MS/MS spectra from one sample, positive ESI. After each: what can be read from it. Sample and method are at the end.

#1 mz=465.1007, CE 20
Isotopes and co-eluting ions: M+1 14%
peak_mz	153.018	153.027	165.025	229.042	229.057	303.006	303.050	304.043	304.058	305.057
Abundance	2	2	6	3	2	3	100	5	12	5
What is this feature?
[M+H]+, C21H20O12, O=c1c(O)c(-c2ccc(OC3OC(CO)C(O)C(O)C3O)c(O)c2)oc2cc(O)cc(O)c12, Spiraeoside [level 2] Stereochemistry is not determined. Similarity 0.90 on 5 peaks. Eluted at 15 s.
Peaks:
  303.050 C15H11O7+ (C6H10O5 lost)

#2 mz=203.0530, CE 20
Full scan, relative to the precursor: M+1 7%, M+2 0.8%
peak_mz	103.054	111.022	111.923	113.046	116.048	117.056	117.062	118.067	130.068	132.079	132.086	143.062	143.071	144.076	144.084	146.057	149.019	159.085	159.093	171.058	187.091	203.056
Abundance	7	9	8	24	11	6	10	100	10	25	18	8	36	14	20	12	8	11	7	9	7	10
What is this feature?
Unknown. Eluted at 17 s.

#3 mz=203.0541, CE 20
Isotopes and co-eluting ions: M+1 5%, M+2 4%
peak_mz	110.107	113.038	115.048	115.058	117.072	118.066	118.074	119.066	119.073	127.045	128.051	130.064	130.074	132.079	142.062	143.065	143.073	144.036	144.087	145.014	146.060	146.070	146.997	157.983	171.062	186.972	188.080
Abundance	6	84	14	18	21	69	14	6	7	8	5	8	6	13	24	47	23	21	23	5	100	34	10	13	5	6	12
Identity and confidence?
Not annotated. Eluted at 19 s.

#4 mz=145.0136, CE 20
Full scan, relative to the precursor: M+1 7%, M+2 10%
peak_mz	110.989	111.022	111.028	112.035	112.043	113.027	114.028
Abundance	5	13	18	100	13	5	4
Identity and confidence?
Likely formula C6H8S2 ([M+H]+, ion C6H9S2+). Eluted at 23 s.
Peaks:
  111.028 C6H7S+ (H2S lost)
Chance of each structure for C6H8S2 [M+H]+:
  cyclohexane-1,4-dithione, S=C1CCC(=S)CC1, p=12%
  2,4-dimethylthiophene-3-thiol, Cc1csc(C)c1S, p=11%
  something else, p=77%

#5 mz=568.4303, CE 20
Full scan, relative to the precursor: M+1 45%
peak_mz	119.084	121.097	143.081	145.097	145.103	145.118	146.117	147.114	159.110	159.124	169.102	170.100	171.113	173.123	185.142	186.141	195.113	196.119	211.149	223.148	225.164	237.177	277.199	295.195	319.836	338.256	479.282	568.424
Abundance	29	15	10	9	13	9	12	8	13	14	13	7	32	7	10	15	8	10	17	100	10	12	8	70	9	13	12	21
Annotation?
No confident match or formula. Eluted at 207 s.

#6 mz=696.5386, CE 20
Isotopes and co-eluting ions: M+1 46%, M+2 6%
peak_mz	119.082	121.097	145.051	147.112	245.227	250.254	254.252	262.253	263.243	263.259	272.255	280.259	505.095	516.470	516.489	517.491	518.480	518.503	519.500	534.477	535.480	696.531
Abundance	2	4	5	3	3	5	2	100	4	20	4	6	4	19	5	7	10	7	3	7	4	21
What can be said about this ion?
Ion formula C40H74NO8+; adduct and structure open. Likely class: Sphingolipids. Eluted at 226 s.
Peaks:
  145.051 C6H9O4+
  250.254 C17H32N+
  262.253 C18H32N+
  518.480 C30H64NO5+ (C10H10O3 lost)
  534.477 C30H64NO6+ (C10H10O2 lost)

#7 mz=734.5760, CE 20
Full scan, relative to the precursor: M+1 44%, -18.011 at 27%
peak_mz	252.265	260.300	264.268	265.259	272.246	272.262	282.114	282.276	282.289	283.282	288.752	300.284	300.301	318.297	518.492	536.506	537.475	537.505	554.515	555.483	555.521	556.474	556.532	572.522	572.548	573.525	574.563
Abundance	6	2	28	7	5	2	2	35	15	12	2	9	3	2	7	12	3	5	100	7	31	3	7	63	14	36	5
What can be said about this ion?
Likely formula C40H79NO10 ([M+H]+, ion C40H80NO10+). Eluted at 227 s.
Peaks:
  264.268 C18H34N+
  536.506 C34H66NO3+ (C6H14O7 lost)
  537.505 C38H65O+ (C2H15NO9 lost)
  554.515 C34H68NO4+ (C6H12O6 lost)
  556.532 C34H70NO4+ (C6H10O6 lost)
  572.522 C34H70NO5+ (C6H10O5 lost)
  573.525 C38H69O3+ (C2H11NO7 lost)

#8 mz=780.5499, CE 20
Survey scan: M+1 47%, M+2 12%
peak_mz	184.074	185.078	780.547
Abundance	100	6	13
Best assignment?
Fragments are those of a phosphatidylcholine. Mass fits PC 36:5, C44H78NO8P, as [M+H]+. Eluted at 228 s.

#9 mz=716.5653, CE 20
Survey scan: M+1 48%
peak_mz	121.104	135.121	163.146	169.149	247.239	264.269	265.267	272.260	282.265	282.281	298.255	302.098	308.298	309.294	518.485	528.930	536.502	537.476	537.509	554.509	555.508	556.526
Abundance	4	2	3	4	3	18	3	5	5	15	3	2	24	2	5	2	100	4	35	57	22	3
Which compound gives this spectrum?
Likely formula C40H77NO9 ([M+H]+, ion C40H78NO9+). Likely class: Sphingolipids. Eluted at 233 s.
Peaks:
  264.269 C18H34N+
  272.260 C16H34NO2+
  282.281 C18H36NO+
  308.298 C20H38NO+
  536.502 C34H66NO3+ (C6H12O6 lost)
  554.509 C34H68NO4+ (C6H10O5 lost)
  555.508 C38H67O2+ (C2H11NO7 lost)

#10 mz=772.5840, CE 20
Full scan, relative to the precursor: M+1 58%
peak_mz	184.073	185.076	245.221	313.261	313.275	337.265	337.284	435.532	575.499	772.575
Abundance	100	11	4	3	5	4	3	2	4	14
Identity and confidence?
Ion formula C43H83NO8P+; adduct and structure open. Likely class: Glycerophospholipids. Eluted at 262 s.
Peaks:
  184.073 C5H15NO4P+
  313.275 C19H37O3+

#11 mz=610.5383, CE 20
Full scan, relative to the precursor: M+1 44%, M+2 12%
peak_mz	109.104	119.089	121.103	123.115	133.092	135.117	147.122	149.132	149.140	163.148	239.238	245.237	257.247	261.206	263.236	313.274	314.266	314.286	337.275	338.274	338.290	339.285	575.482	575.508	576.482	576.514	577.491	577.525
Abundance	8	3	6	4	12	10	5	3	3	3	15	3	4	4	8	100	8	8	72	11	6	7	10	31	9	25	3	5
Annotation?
Level 3: DG 16:0_18:2 | C37H68O5 | [M+NH4]+. Eluted at 303 s.
Peaks:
  121.103 C9H13+
  123.115 C9H15+
  135.117 C10H15+
  239.238 C16H31O+
  261.206 C14H29O4+
  263.236 C18H31O+
  313.274 C19H37O3+
  314.266 C18H36NO3+
  314.286 C22H36N+
  337.275 C21H37O3+
  575.508 C37H67O4+ (H2O + NH3 lost)

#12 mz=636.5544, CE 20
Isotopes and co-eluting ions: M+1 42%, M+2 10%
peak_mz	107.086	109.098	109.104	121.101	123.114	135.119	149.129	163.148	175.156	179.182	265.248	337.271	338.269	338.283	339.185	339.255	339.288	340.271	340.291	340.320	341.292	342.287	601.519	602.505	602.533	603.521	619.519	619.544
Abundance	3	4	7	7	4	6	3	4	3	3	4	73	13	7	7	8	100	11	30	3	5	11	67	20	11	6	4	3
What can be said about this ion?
Fragments are those of a diacylglycerol. Mass fits DG 18:1_18:2, C39H70O5, as [M+NH4]+. Eluted at 307 s.
Peaks:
  121.101 C9H13+
  163.148 C12H19+
  337.271 C21H37O3+
  338.269 C20H36NO3+
  338.283 C24H36N+
  339.255 C20H35O4+
  339.288 C21H39O3+
  601.519 C39H69O4+ (H2O + NH3 lost)

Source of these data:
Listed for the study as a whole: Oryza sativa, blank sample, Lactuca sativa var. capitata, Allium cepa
MS platform: Waters Xevo G2 Q-Tof
Sample metadata: organism: Allium cepa; tissue: bulb
Title: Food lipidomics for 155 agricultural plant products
